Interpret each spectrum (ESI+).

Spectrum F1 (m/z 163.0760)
163.0750[999] precursor; 121.0649[309] C8H9O+ loss of C2H2O
135.0810[265] C9H11O+ loss of CO; 107.0857[122] C8H11+ loss of C2O2
135.0920[82]; 91.0546[81] C7H7+ loss of C3H4O2
146.0235[72]; 93.0703[70] C7H9+ loss of C3H2O2
121.0839[68]; 117.0700[61] C9H9+ loss of CH2O2
107.0494[55] C7H7O+ loss of C3H4O; 79.0548[45] C6H7+ loss of C4H4O2
145.0647[41] C10H9O+ loss of H2O; 121.1011[36]
145.1010[32]; 81.0704[31] C6H9+ loss of C4H2O2
105.0701[31] C8H9+ loss of C2H2O2; 120.0809[28]
115.0543[24] C9H7+ loss of CH4O2; 135.1164[23]
95.0858[23]; 119.0856[20] C9H11+ loss of CO2
Ion formula C10H11O2+; adduct and structure open. Eluted at 8.4 min.

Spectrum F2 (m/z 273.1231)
210.0912[999] C14H12NO+ loss of CH5NO2; 227.1178[473] C14H15N2O+ loss of CH2O2
273.1242[411] precursor; 182.0963[187] C13H12N+ loss of C2H5NO3
256.0965[151] C15H14NO3+ loss of NH3; 130.0652[134] C9H8N+ loss of C6H9NO3
228.1019[121] C14H14NO2+ loss of CH3NO; 255.1134[107] C15H15N2O2+ loss of H2O
98.0604[102] C5H8NO+ loss of C10H9NO2; 159.1167[75] C12H15+ loss of C3H2N2O3
145.1010[70] C11H13+ loss of C4H4N2O3; 119.0857[68] C9H11+ loss of C6H6N2O3
83.0860[63] C6H11+ loss of C9H6N2O3; 86.0969[63] C5H12N+ loss of C10H5NO3
171.1167[62] C13H15+ loss of C2H2N2O3; 175.0627[59]
95.0859[59] C7H11+ loss of C8H6N2O3; 197.0831[58]
167.0726[57]; 157.1010[56] C12H13+ loss of C3H4N2O3
107.0858[56] C8H11+ loss of C7H6N2O3; 105.0702[55] C8H9+ loss of C7H8N2O3
C15H17N2O3+; most likely C15H16N2O3 as [M+H]+. No structure assigned. Eluted at 9.1 min.

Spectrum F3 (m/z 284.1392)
130.0652[999] C9H8N+ indolylmethyl (quinolinium); 284.1390[154] precursor
170.0600[106] C11H8NO+ loss of C5H10N2O; 132.0808[60] C9H10N+ (*Cc1c[nH]c2ccccc12)
159.0915[28] C10H11N2+ tryptophan immonium; 70.0658[26] C4H8N+ pyrrolinium (proline/pyrrolidine immonium)
125.0711[23] C6H9N2O+ loss of C10H9NO
Putatively cyclo(L-Trp-L-Pro) (C16H17N3O2, [M+H]+): O=C1NC(Cc2c[nH]c3ccccc23)C(=O)N2CCCC12. Class: Carboxylic acids and derivatives. Eluted at 9.0 min.

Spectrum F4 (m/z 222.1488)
176.1433[999] C12H18N+ loss of CH2O2; 120.0810[796] C8H10N+ loss of C5H10O2
121.0649[735] C8H9O+ loss of C5H11NO; 222.1479[713] precursor
122.0682[284]; 152.0705[280] C8H10NO2+ loss of C5H10
124.0758[217] C7H10NO+ loss of C6H10O; 204.1008[150]
204.0648[143]; 166.0861[104] C9H12NO2+ loss of C4H8
103.0545[95] C8H7+ loss of C5H13NO2; 162.0910[80] C10H12NO+ loss of C3H8O
108.0811[78] C7H10N+ loss of C6H10O2; 194.0810[76]
181.1054[71]; 131.0491[68]
190.0863[67]; 93.0703[67] C7H9+ loss of C6H11NO2
176.0702[64]; 91.0547[62] C7H7+ loss of C6H13NO2
148.0755[62] C9H10NO+ loss of C4H10O; 180.0653[55]
Ion formula C13H20NO2+; adduct and structure open. Eluted at 8.3 min.

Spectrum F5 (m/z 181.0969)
153.1021[999] C8H13N2O+ loss of CO; 125.1073[426] C7H13N2+ loss of C2O2
181.0972[362] precursor; 82.0656[282] C5H8N+ loss of C4H5NO2
121.0649[149] C8H9O+ loss of CH4N2O; 121.1012[116]
93.0703[72] C7H9+ loss of C2H4N2O2; 163.1114[49]
107.0858[46] C8H11+ loss of CH2N2O2; 128.0706[46] C6H10NO2+ loss of C3H3N
98.0968[45] C6H12N+ loss of C3HNO2; 79.0548[36]
135.1167[34]; 135.0804[32]
81.0704[25]; 145.1010[23]
163.0866[22]; 91.0546[21]
Ion formula C9H13N2O2+; adduct and structure open. Eluted at 8.2 min.

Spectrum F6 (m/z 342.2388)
70.0658[999] C4H8N+; 229.1546[842] C11H21N2O3+ loss of C6H11NO
86.0969[196] C5H12N+; 342.2385[164] precursor
183.1492[155] C10H19N2O+ loss of C7H13NO3; 211.1440[132] C11H19N2O2+ loss of C6H13NO2
98.0604[30] C5H8NO+
diprotin A, C17H31N3O4, [M+H]+, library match (level 2). SMILES CCC(C)C(N)C(=O)N1CCCC1C(=O)NC(C(=O)O)C(C)CC No standard was run, so an isomer is possible. Belongs to Carboxylic acids and derivatives. Eluted at 8.1 min.

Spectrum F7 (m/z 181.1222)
121.1013[999] C9H13+ loss of C2H4O2; 107.0858[575] C8H11+ loss of C3H6O2
93.0703[556] C7H9+ loss of C4H8O2; 135.1168[410] C10H15+ loss of CH2O2
163.1115[364] C11H15O+ loss of H2O; 122.0682[357]
81.0704[337] C6H9+ loss of C5H8O2; 123.0805[332] C8H11O+ loss of C3H6O
95.0859[317] C7H11+ loss of C4H6O2; 181.1219[286] precursor
121.0650[280] C8H9O+ loss of C3H8O; 79.0548[279] C6H7+ loss of C5H10O2
145.1011[217] C11H13+ loss of 2 H2O; 135.0807[173] C9H11O+ loss of C2H6O
105.0702[166] C8H9+ loss of C3H8O2; 91.0546[158] C7H7+ loss of C4H10O2
119.0857[143] C9H11+ loss of C2H6O2; 137.0961[133] C9H13O+ loss of C2H4O
95.0496[129] C6H7O+ loss of C5H10O; 109.1014[121] C8H13+ loss of C3H4O2
139.1116[104] C9H15O+ loss of C2H2O; 153.1386[104]
Ion formula C11H17O2+; adduct and structure open. Eluted at 9.1 min.

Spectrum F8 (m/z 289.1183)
271.1075[999] C15H15N2O3+ loss of H2O; 201.1021[790] C12H13N2O+ loss of C3H4O3
289.1182[742] precursor; 177.0658[475] C9H9N2O2+ loss of C6H8O2
137.0709[346] C7H9N2O+ loss of C8H8O3; 229.0970[338] C13H13N2O2+ loss of C2H4O2
149.0731[306]; 195.0764[151] C9H11N2O3+ loss of C6H6O
121.0761[149] C7H9N2+ loss of C8H8O4; 271.2456[123]
170.0962[120] C12H12N+ loss of C3H5NO4; 216.1018[119] C13H14NO2+ loss of C2H3NO2
243.1125[117] C14H15N2O2+ loss of CH2O2; 107.0494[110] C7H7O+ loss of C8H10N2O3
95.0608[90] C5H7N2+ loss of C10H10O4; 272.0916[59] C15H14NO4+ loss of NH3
158.0600[53] C10H8NO+ loss of C5H9NO3; 244.0964[50] C14H14NO3+ loss of CH3NO
102.0375[48]; 253.0966[47] C15H13N2O2+ loss of 2 H2O
130.0651[40] C9H8N+ loss of C6H9NO4; 180.0806[39]
C15H17N2O4+; most likely C15H16N2O4 as [M+H]+. No structure assigned. Eluted at 8.5 min.

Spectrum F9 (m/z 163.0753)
117.0700[999] C9H9+ loss of CH2O2; 133.0647[581] C9H9O+ loss of CH2O
163.0750[460] precursor; 135.0804[365] C9H11O+ loss of CO
107.0857[354] C8H11+ loss of C2O2; 93.0702[332] C7H9+ loss of C3H2O2
121.0649[240] C8H9O+ loss of C2H2O; 79.0547[191] C6H7+ loss of C4H4O2
91.0546[185] C7H7+ loss of C3H4O2; 105.0701[168] C8H9+ loss of C2H2O2
115.0544[139] C9H7+ loss of CH4O2; 121.1012[109]
107.0494[96] C7H7O+ loss of C3H4O; 120.0809[95]
81.0703[90] C6H9+ loss of C4H2O2; 145.1010[84]
95.0858[79]; 135.1165[68]
119.0855[59] C9H11+ loss of CO2; 146.0235[55]
139.0863[51]; 145.0648[46] C10H9O+ loss of H2O
Ion formula C10H11O2+; adduct and structure open. Eluted at 8.8 min.

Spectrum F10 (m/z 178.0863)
161.0595[999] C10H9O2+ loss of NH3; 178.0860[225] precursor
133.0647[215] C9H9O+ loss of CH3NO; 105.0701[180] C8H9+ loss of C2H3NO2
160.0755[48] C10H10NO+ loss of H2O; 135.0803[35]
136.0755[24]
Ion formula C10H12NO2+; adduct and structure open. Eluted at 8.6 min.

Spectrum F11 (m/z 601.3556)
84.0813[999] C5H10N+; 201.1234[870] C9H17N2O3+
601.3557[568] precursor; 100.0397[534] C4H6NO2+
102.0917[512] C5H12NO+; 401.2394[495] C18H33N4O6+
165.1022[239] C9H13N2O+; 183.1129[220] C9H15N2O2+
154.0862[174] C8H12NO2+; 138.0914[140] C8H12NO+
166.0863[129] C9H12NO2+; 137.1073[111] C8H13N2+
112.0396[110] C5H6NO2+; 85.0891[100]
283.1287[95] C13H19N2O5+; 184.0968[81] C9H14NO3+
168.1019[78] C9H14NO2+; 122.0967[53] C8H12N+
84.0449[52] C4H6NO+; 301.1391[49] C13H21N2O6+
140.0707[42] C7H10NO2+; 120.0810[42] C8H10N+
deferrioxamine E, C27H48N6O9, [M+H]+, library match (level 2). SMILES O=C1CCC(=O)N(O)CCCCCNC(=O)CCC(=O)N(O)CCCCCNC(=O)CCC(=O)N(O)CCCCCN1. Class: Phenylpropanoids and polyketides > Macrolactams. Eluted at 8.5 min.

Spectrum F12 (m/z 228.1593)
109.1014[999] C8H13+ loss of C4H9NO3; 193.1222[482] C12H17O2+ loss of H2O + NH3
81.0704[371] C6H9+ loss of C6H13NO3; 133.1012[351] C10H13+ loss of C2H9NO3
91.0546[320] C7H7+ loss of C5H15NO3; 119.0857[284] C9H11+ loss of C3H11NO3
95.0859[249] C7H11+ loss of C5H11NO3; 105.0702[234] C8H9+ loss of C4H13NO3
147.1167[221] C11H15+ loss of CH7NO3; 107.0858[216] C8H11+ loss of C4H11NO3
148.1201[215]; 112.0395[208]
116.0707[207]; 173.1171[202] C9H17O3+ loss of C3H5N
165.1274[198] C11H17O+ loss of CH5NO2; 131.0856[195] C10H11+ loss of C2H11NO3
183.1179[191]; 70.0658[189]
184.0756[185]; 118.0653[182]
186.0911[180]; 93.0703[171] C7H9+ loss of C5H13NO3
Ion formula C12H22NO3+; adduct and structure open. Eluted at 9.0 min.

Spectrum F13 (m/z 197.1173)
179.1065[999] C11H15O2+ loss of H2O; 197.1162[735] precursor
133.1012[594] C10H13+ loss of CH2O2 + H2O; 135.1168[591] C10H15+ loss of CH2O3
107.0858[557] C8H11+ loss of C3H6O3; 161.0960[352] C11H13O+ loss of 2 H2O
93.0703[191] C7H9+ loss of C4H8O3; 105.0702[187] C8H9+ loss of C3H8O3
91.0547[112] C7H7+ loss of C4H10O3; 119.0857[96] C9H11+ loss of C2H6O3
151.1117[74] C10H15O+ loss of CH2O2; 81.0704[71] C6H9+ loss of C5H8O3
137.0960[67] C9H13O+ loss of C2H4O2; 109.1014[65] C8H13+ loss of C3H4O3
95.0496[63] C6H7O+ loss of C5H10O2; 121.0649[59] C8H9O+ loss of C3H8O2
109.0650[51] C7H9O+ loss of C4H8O2; 121.1012[50]
95.0859[42] C7H11+ loss of C4H6O3; 72.0814[41]
79.0548[41] C6H7+ loss of C5H10O3; 123.1169[36] C9H15+ loss of C2H2O3
Putatively Loliolide (C11H16O3, [M+H]+): CC1(C)CC(O)CC2(C)OC(=O)C=C12. (Benzofurans). Eluted at 9.1 min.

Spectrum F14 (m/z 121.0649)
121.0650[999] precursor; 103.0546[473] C8H7+ loss of H2O
93.0703[471] C7H9+ loss of CO; 91.0547[352] C7H7+ loss of CH2O
95.0496[193] C6H7O+ loss of C2H2; 77.0392[66] C6H5+ loss of C2H4O
105.0451[32]
Ion formula C8H9O+; adduct and structure open. Eluted at 8.3 min.

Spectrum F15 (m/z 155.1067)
137.0961[999] C9H13O+ loss of H2O; 95.0859[856] C7H11+ loss of C2H4O2
109.1015[456] C8H13+ loss of CH2O2; 109.0651[246] C7H9O+ loss of C2H6O
91.0547[201] C7H7+ loss of C2H8O2; 81.0704[197] C6H9+ loss of C3H6O2
111.0807[177] C7H11O+ loss of C2H4O; 93.0703[148] C7H9+ loss of C2H6O2
155.1064[146] precursor; 71.0498[145] C4H7O+ loss of C5H8O
95.0496[140] C6H7O+ loss of C3H8O; 119.0857[93] C9H11+ loss of 2 H2O
79.0548[82] C6H7+ loss of C3H8O2; 85.0289[69] C4H5O2+ loss of C5H10
99.0444[66] C5H7O2+ loss of C4H8; 97.0652[62] C6H9O+ loss of C3H6O
137.0602[61]; 85.0653[50] C5H9O+ loss of C4H6O
113.0600[41] C6H9O2+ loss of C3H6; 127.0754[40] C7H11O2+ loss of C2H4
107.0858[33]; 81.0341[32]
C9H15O2+; most likely C9H14O2 as [M+H]+. No structure assigned. Eluted at 8.6 min.
Chance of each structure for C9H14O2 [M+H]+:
5-pent-1-enyloxolan-2-one, CCCC=CC1CCC(=O)O1, p=7%
5-(3-methylbut-1-enyl)oxolan-2-one, CC(C)C=CC1CCC(=O)O1, p=4%
other, p=89%

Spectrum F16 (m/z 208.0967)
208.0965[999] precursor; 134.0600[573] C8H8NO+ loss of C3H6O2
190.0859[430] C11H12NO2+ loss of H2O; 191.1178[325]
106.0655[207] C7H8N+ loss of C4H6O3; 163.1228[162]
81.0340[75] C5H5O+ loss of C6H9NO2; 75.0446[70] C3H7O2+ loss of C8H7NO
162.0911[67] C10H12NO+ loss of CH2O2; 122.0601[64] C7H8NO+ loss of C4H6O2
82.0373[57]; 104.0498[56] C7H6N+ loss of C4H8O3
79.0548[52] C6H7+ loss of C5H7NO3; 87.0446[51] C4H7O2+ loss of C7H7NO
164.0704[50] C9H10NO2+ loss of C2H4O; 149.1073[47]
162.0547[39] C9H8NO2+ loss of C2H6O; 125.0234[39] C6H5O3+ loss of C5H9N
110.0603[32] C6H8NO+ loss of C5H6O2; 148.0753[31] C9H10NO+ loss of C2H4O2
138.1275[30]; 178.0863[29] C10H12NO2+ loss of CH2O
Ion formula C11H14NO3+; adduct and structure open. Eluted at 8.2 min.

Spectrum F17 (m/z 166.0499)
138.0549[999] C7H8NO2+ loss of CO; 95.0495[203] C6H7O+ loss of C2HNO2
120.0809[167]; 166.0498[95] precursor
110.0603[62] C6H8NO+ loss of C2O2; 138.0905[41]
109.0524[32]; 92.0499[30]
120.0446[30]; 124.0394[21]
Ion formula C8H8NO3+; adduct and structure open. Eluted at 8.1 min.

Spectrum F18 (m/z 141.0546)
141.0545[999] precursor; 81.0704[780]
95.0859[680]; 123.0442[322] C7H7O2+ loss of H2O
99.0808[232]; 95.0496[221] C6H7O+ loss of CH2O2
79.0548[160] C6H7+ loss of CH2O3; 71.0498[137] C4H7O+ loss of C3H2O2
123.0805[127]; 113.0599[116] C6H9O2+ loss of CO
97.0652[111] C6H9O+ loss of CO2; 109.0651[109]
85.0653[91] C5H9O+ loss of C2O2; 85.0289[87] C4H5O2+ loss of C3H4O
85.0112[70]; 81.0341[66] C5H5O+ loss of C2H4O2
93.0703[63]; 113.0963[52]
99.0445[50] C5H7O2+ loss of C2H2O; 115.0543[47]
83.0497[43] C5H7O+ loss of C2H2O2; 83.0133[42] C4H3O2+ loss of C3H6O
Ion formula C7H9O3+; adduct and structure open. Eluted at 8.9 min.

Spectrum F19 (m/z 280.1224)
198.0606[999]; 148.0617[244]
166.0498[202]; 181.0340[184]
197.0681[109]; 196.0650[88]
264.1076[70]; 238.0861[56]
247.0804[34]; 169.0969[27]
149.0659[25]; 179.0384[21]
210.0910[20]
Unknown. Eluted at 8.3 min.

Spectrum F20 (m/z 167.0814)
126.0551[999] C6H8NO2+ loss of C2H3N; 98.0605[222] C5H8NO+ loss of C3H3NO
122.0797[142]; 150.0913[140]
150.1104[113]; 150.0743[107]
123.0708[103]; 127.0949[93]
140.1068[89]; 127.0502[87] C5H7N2O2+ loss of C3H4
84.0449[83] C4H6NO+ loss of C4H5NO; 151.0753[76]
96.0448[74] C5H6NO+ loss of C3H5NO; 80.0500[73] C5H6N+ loss of C3H5NO2
122.0602[64] C7H8NO+ loss of CH3NO; 108.0892[63]
124.0953[62]; 140.0706[61] C7H10NO2+ loss of HCN
108.0448[61] C6H6NO+ loss of C2H5NO; 126.0913[57]
109.0652[56] C7H9O+ loss of CH2N2O; 70.0658[55] C4H8N+ loss of C4H3NO2
Ion formula C8H11N2O2+; adduct and structure open. Eluted at 8.2 min.

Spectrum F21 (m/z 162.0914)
162.0912[999] precursor; 120.0810[310] C8H10N+ loss of C2H2O
134.0964[111] C9H12N+ loss of CO; 144.0807[64] C10H10N+ loss of H2O
117.0701[29] C9H9+ loss of CH3NO; 119.0732[26]
80.0501[23] C5H6N+ loss of C5H6O; 118.0654[19] C8H8N+ loss of C2H4O
95.0496[17] C6H7O+ loss of C4H5N; 147.0677[17]
91.0548[14] C7H7+ loss of C3H5NO; 106.0656[13] C7H8N+ loss of C3H4O
93.0703[13] C7H9+ loss of C3H3NO; 134.0600[12]
106.0735[11]; 103.0545[11]
145.0647[11]; 79.0547[9]
132.0807[9]; 105.0703[9]
115.0544[7]
Ion formula C10H12NO+; adduct and structure open. Eluted at 8.9 min.

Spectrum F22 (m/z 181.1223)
121.1012[999] C9H13+ loss of C2H4O2; 93.0703[337] C7H9+ loss of C4H8O2
163.1114[236] C11H15O+ loss of H2O; 81.0704[223] C6H9+ loss of C5H8O2
135.1167[211] C10H15+ loss of CH2O2; 107.0858[155] C8H11+ loss of C3H6O2
79.0547[115] C6H7+ loss of C5H10O2; 145.1010[108] C11H13+ loss of 2 H2O
181.1210[103] precursor; 119.0857[76] C9H11+ loss of C2H6O2
122.0683[57]; 153.1272[53] C10H17O+ loss of CO
95.0859[48] C7H11+ loss of C4H6O2; 105.0702[47] C8H9+ loss of C3H8O2
91.0546[41] C7H7+ loss of C4H10O2; 121.0652[38]
122.0600[36]; 123.0805[27]
83.0496[26]; 95.0495[26]
97.0651[21]
Ion formula C11H17O2+; adduct and structure open. Eluted at 8.6 min.

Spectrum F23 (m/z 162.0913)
117.0700[999] C9H9+ loss of CH3NO; 120.0808[566] C8H10N+ loss of C2H2O
119.0856[484] C9H11+ loss of HNCO; 162.0910[441] precursor
120.0445[102] C7H6NO+ loss of C3H6; 145.0646[94] C10H9O+ loss of NH3
115.0544[87] C9H7+ loss of CH5NO; 91.0546[86] C7H7+ loss of C3H5NO
133.0647[41] C9H9O+ loss of CH3N; 134.0600[34]
144.0443[28]; 144.0804[26]
106.0654[21]
C10H12NO+; most likely C10H11NO as [M+H]+. No structure assigned. Eluted at 8.2 min.
Chance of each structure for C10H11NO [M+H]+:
4-phenylpyrrolidin-2-one, O=C1CC(c2ccccc2)CN1, p=5%
4-phenylbut-3-enamide, NC(=O)CC=Cc1ccccc1, p=4%
5-phenylpyrrolidin-2-one, O=C1CCC(c2ccccc2)N1, p=3%
3-(2-methylphenyl)prop-2-enamide, Cc1ccccc1C=CC(N)=O, p=3%
other, p=85%

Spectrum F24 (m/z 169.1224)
81.0704[999] C6H9+ loss of C4H8O2; 109.1015[824] C8H13+ loss of C2H4O2
141.1273[745] C9H17O+ loss of CO; 95.0860[564] C7H11+ loss of C3H6O2
109.0651[489] C7H9O+ loss of C3H8O; 71.0498[435] C4H7O+ loss of C6H10O
123.1169[432] C9H15+ loss of CH2O2; 123.0806[432] C8H11O+ loss of C2H6O
107.0859[375] C8H11+ loss of C2H6O2; 105.0703[368] C8H9+ loss of C2H8O2
154.0776[358]; 133.1012[326] C10H13+ loss of 2 H2O
99.0808[321] C6H11O+ loss of C4H6O; 71.0862[292] C5H11+ loss of C5H6O2
151.1117[282] C10H15O+ loss of H2O; 169.1225[278] precursor
111.0807[271] C7H11O+ loss of C3H6O; 141.0697[250]
95.0496[243] C6H7O+ loss of C4H10O; 79.0548[237] C6H7+ loss of C4H10O2
93.0703[219] C7H9+ loss of C3H8O2; 125.0962[209] C8H13O+ loss of C2H4O
Precursor ion composition C10H17O2+; no structure assigned. Eluted at 9.1 min.

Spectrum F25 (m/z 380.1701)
152.0342[999] C7H6NO3+; 270.1122[849] C16H16NO3+ loss of C3H10O4
302.1384[839] C17H20NO4+ loss of C2H6O3; 236.0915[792] C12H14NO4+ loss of C7H12O3
283.1413[706] C14H21NO5+•; 330.1333[470] C18H20NO5+ loss of CH6O2
251.1150[454] C13H17NO4+•; 242.1174[442] C15H16NO2+ loss of C4H10O5
218.0809[378] C12H12NO3+ loss of C7H14O4; 96.0448[322] C5H6NO+
167.0578[301] C8H9NO3+•; 190.0862[251] C11H12NO2+ loss of C8H14O5
83.0497[233] C5H7O+; 265.1305[213] C14H19NO4+•
312.1224[191] C18H18NO4+ loss of CH8O3; 89.0602[190] C4H9O2+
250.1074[174] C13H16NO4+ loss of C6H10O3; 246.0759[173] C13H12NO4+ loss of C6H14O3
208.0966[161] C11H14NO3+ loss of C8H12O4; 300.1229[158] C17H18NO4+ loss of C2H8O3
298.1075[151] C17H16NO4+ loss of C2H10O3; 244.0968[140] C14H14NO3+ loss of C5H12O4
Ion formula C19H26NO7+; adduct and structure open. Eluted at 8.9 min.

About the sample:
Organism listed for the study: Streptomyces
MS platform: Q Exactive
Medium: MYM
Genotype: wild type
Extract: methanol
Dataset: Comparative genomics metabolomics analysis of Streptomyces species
Keywords: Clavulanic acid, Streptomyces, Microbial metabolomics
Accession: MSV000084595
